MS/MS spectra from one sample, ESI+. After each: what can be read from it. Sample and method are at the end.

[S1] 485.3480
strong (>30%): 70.065 [C4H8N+] 485.347 [C28H45N4O3+ precursor]
medium (5-30%): 60.056 72.081 [C4H10N+] 79.054 [C6H7+] 91.054 [C7H7+] 93.070 [C7H9+] 112.087 [C5H10N3+] 116.070 [C5H10NO2+] 119.086 [C9H11+] 158.092 [C6H12N3O2+] 313.271
weak (<5%): 67.054 [C5H7+] 117.069 [C9H9+] 364.289 401.360
-> C28H45N4O3+; most likely C28H44N4O3 as [M+H]+. No structure assigned. Class: Carboxylic acids and derivatives. It comes off at 6.7 min.

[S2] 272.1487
strong (>30%): 151.112 [C10H15O+] 179.106 [C11H15O2+ (loss of C2H7NO3)]
medium (5-30%): 64.023 76.039 [C2H6NO2+] 78.000 81.070 [C6H9+] 91.062 96.952 107.086 [C8H11+] 109.065 [C7H9O+] 109.101 [C8H13+] 123.117 [C9H15+] 127.075 [C7H11O2+] 133.101 [C10H13+] 193.944 254.139 [C13H20NO4+ (loss of H2O)]
weak (<5%): 50.067
-> C13H22NO5+; most likely C13H21NO5 as [M+H]+. No structure assigned. It comes off at 4.6 min.

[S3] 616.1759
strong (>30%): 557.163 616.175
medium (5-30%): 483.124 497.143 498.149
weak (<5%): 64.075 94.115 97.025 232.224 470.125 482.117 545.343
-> No confident match or formula. It comes off at 6.2 min.

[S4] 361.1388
strong (>30%): 200.094 [C12H12N2O+•] 227.117 [C14H15N2O+] 255.113 [C15H15N2O2+] 273.123 [C15H17N2O3+ (loss of C3H4O3)] 283.107 [C16H15N2O3+ (loss of C2H6O3)] 301.117 [C16H17N2O4+ (loss of C2H4O2)] 333.144 [C17H21N2O5+ (loss of CO)] 361.138 [C18H21N2O6+ precursor]
medium (5-30%): 91.069 178.087 [C10H12NO2+] 184.100 185.108 [C12H13N2+] 199.086 [C12H11N2O+] 199.123 [C13H15N2+] 213.102 [C13H13N2O+] 222.822 228.090 241.097 [C14H13N2O2+] 271.108 [C15H15N2O3+ (loss of C3H6O3)] 315.131 343.129 [C18H19N2O5+ (loss of H2O)]
-> C18H21N2O6+; most likely C18H20N2O6 as [M+H]+. No structure assigned. It comes off at 4.4 min.
Ranked candidates for C18H20N2O6 [M+H]+: CC1=C(CCC(=O)O)C(=Cc2[nH]c(C=O)c(C)c2CCC(=O)O)NC1=O (in silico), p=0.09; Cc1c(-c2[nH]c(C=O)c(CCC(=O)O)c2C)[nH]c(C=O)c1CCC(=O)O (in silico), p=0.03; Cc1c(C=O)[nH]c(-c2[nH]c(C=O)c(C)c2CCC(=O)O)c1CCC(=O)O (in silico), p=0.03; other, p=0.85

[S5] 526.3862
strong (>30%): 104.107 [C5H14NO+]
medium (5-30%): 60.081 [C3H10N+] 86.096 [C5H12N+] 125.000 [C2H6O4P+] 184.073 [C5H15NO4P+] 526.386 [C26H57NO7P+ precursor]
-> The ion is C26H57NO7P+. Class: Glycerophospholipids. It comes off at 8.0 min.

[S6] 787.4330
strong (>30%): 70.065 [C4H8N+]
medium (5-30%): 72.081 [C4H10N+] 84.081 [C5H10N+] 86.096 [C5H12N+] 120.081 [C8H10N+] 129.102 [C6H13N2O+] 136.076 [C8H10NO+] 169.134 [C9H17N2O+] 197.129 [C10H17N2O2+] 217.134 [C13H17N2O+] 328.223 460.219
weak (<5%): 84.045 [C4H6NO+] 110.071 [C5H8N3+] 184.074
-> C38H59N8O10+; most likely C38H58N8O10 as [M+H]+. No structure assigned. Class: Polypeptides. It comes off at 4.7 min.

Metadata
Species: Mus musculus
Acquired on: Q Exactive
Preparation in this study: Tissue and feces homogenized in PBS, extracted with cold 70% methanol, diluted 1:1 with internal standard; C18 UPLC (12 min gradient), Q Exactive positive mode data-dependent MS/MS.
Genotype: wild type
Material: kidney
Extract: 70% methanol
Dataset: BAAT knockout mouse metabolome
